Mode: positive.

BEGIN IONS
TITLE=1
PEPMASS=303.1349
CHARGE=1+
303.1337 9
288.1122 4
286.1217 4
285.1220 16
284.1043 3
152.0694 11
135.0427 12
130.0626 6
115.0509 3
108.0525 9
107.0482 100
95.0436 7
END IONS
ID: C16H19N2O4+; most likely C16H18N2O4 as [M+H]+. No structure assigned. Confidence 0.88. Observed at 5.9 min.

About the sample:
Species: Paracoccus homiensis
MS platform: micrOTOF-Q II
Study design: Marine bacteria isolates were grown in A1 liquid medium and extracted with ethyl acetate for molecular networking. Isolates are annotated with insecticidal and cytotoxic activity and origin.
Medium: A1 liquid medium
Extract: ethyl acetate
Material: bacterial culture extract
Method: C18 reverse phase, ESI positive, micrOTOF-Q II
Insecticidal activity class: C
Data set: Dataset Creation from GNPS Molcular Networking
